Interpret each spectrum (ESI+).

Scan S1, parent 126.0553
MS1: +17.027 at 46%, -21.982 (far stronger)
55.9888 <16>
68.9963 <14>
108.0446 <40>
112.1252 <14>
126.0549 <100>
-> Composition C6H8NO2+; not identified further. Possibly formed in the source. It comes off at 7.5 min. Energy setting: 40.

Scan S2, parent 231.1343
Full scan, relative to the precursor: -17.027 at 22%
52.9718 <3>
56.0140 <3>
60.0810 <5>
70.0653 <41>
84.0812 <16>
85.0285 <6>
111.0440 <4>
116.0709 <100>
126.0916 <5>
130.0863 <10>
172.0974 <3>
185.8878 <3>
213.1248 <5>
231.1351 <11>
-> Composition C10H19N2O4+; not identified further. It comes off at 7.6 min. Energy setting: 40.

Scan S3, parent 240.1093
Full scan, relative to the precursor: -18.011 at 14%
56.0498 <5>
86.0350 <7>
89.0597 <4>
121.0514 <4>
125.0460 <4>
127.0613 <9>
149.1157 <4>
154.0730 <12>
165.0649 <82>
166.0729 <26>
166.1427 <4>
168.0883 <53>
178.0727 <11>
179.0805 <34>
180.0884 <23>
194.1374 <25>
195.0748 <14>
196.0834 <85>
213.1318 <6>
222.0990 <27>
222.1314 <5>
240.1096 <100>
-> C9H13N5O3, seen as [M+H]+. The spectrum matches Dihydrobiopterin, CC(O)C(O)C1=Nc2c(O)nc(=N)[nH]c2NC1 (MSI level 2). No standard was run, so an isomer is possible. Belongs to Organoheterocyclic compounds > Pteridines and derivatives. It comes off at 7.5 min. Energy setting: 40.

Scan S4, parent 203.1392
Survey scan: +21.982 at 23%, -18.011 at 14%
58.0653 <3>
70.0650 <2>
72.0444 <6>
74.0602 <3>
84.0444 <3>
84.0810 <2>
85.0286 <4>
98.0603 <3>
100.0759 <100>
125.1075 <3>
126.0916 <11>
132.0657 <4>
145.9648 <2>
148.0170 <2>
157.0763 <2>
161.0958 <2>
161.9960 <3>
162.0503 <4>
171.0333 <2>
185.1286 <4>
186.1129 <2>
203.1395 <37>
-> Composition C9H19N2O3+; not identified further. Likely class: Carboxylic acids and derivatives. It comes off at 7.4 min. Energy setting: 40.

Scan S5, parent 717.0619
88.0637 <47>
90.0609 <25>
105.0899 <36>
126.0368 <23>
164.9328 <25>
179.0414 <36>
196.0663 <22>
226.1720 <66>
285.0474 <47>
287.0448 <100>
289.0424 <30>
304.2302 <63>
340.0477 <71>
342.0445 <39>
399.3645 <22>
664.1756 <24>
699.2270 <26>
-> No confident match or formula. It comes off at 7.4 min. Energy setting: 40.

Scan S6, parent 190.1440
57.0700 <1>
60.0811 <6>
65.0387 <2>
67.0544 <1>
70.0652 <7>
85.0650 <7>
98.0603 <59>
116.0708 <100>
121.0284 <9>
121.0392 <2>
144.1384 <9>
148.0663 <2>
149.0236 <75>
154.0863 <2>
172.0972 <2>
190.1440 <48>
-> Composition C9H20NO3+; not identified further. It comes off at 7.5 min. Energy setting: 40.

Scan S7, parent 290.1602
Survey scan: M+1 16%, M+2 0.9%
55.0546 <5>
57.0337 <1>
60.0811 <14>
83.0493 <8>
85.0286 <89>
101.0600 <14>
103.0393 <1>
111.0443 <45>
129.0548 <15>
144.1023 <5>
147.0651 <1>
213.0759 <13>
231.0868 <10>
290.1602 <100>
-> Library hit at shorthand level: CAR 6:1;O2 | C13H23NO6 | [M+H]+. Compound class: acylcarnitine. It comes off at 7.5 min. Energy setting: 40.

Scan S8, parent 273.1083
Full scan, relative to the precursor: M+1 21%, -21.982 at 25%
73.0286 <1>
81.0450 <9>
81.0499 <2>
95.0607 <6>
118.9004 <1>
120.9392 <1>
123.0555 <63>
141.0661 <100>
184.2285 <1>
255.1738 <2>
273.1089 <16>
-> Likely formula C11H16N2O6 ([M+H]+, ion C11H17N2O6+). It comes off at 7.4 min. Energy setting: 40.
Structure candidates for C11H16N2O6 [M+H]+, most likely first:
  O=C(O)CCc1cn(C2OC(CO)C(O)C2O)cn1 (in silico), p=18%
  other, p=82%

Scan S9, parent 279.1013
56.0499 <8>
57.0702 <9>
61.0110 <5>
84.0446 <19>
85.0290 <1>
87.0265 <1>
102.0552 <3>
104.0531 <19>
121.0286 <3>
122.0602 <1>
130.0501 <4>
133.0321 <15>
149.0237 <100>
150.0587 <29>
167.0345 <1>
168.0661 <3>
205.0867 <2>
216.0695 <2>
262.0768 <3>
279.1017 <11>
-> Tentative: gamma-Glutamylmethionine (C10H18N2O5S, [M+H]+), CSCCC(NC(=O)CCC(N)C(=O)O)C(=O)O, or a close isomer. Class: Organic acids and derivatives > Carboxylic acids and derivatives. It comes off at 7.6 min. Energy setting: 40.

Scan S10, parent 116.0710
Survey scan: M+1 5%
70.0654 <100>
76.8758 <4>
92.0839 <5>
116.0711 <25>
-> Composition C5H10NO2+; not identified further. Likely class: Carboxylic acids and derivatives. Possibly formed in the source. It comes off at 7.6 min. Energy setting: 40.

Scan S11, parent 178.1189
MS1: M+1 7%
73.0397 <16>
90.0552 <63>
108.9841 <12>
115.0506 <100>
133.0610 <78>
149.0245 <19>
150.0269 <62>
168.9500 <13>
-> Composition C6H16N3O3+; not identified further. It comes off at 7.4 min. Energy setting: 40.
Structure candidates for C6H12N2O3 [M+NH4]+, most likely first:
  alanyl-L-alanine, CC(N)C(=O)NC(C)C(=O)O, p=33%
  beta-Ala-Ala, CC(NC(=O)CCN)C(=O)O, p=3%
  other, p=64%

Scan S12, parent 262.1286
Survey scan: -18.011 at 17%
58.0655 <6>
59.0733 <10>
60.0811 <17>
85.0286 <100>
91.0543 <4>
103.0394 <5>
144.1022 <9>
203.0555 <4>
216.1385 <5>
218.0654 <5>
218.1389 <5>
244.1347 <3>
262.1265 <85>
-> [M+H]+ of CAR 4:1;O2, C11H19NO6 (rule-based lipid annotation). Only the carbons, unsaturation and extra oxygens of the chain are known. It comes off at 7.4 min. Energy setting: 40.

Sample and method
Instrument: Thermo Q Exactive HF-X Orbitrap
Study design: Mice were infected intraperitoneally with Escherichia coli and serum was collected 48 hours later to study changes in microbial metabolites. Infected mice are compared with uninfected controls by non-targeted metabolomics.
Sample metadata: method: positive ion data-dependent MS/MS; run type: pooled QC; chromatography: HILIC; SeQuant ZIC- pHILIC (150 x 2.1mm,5um); material: Blood (serum)
Project: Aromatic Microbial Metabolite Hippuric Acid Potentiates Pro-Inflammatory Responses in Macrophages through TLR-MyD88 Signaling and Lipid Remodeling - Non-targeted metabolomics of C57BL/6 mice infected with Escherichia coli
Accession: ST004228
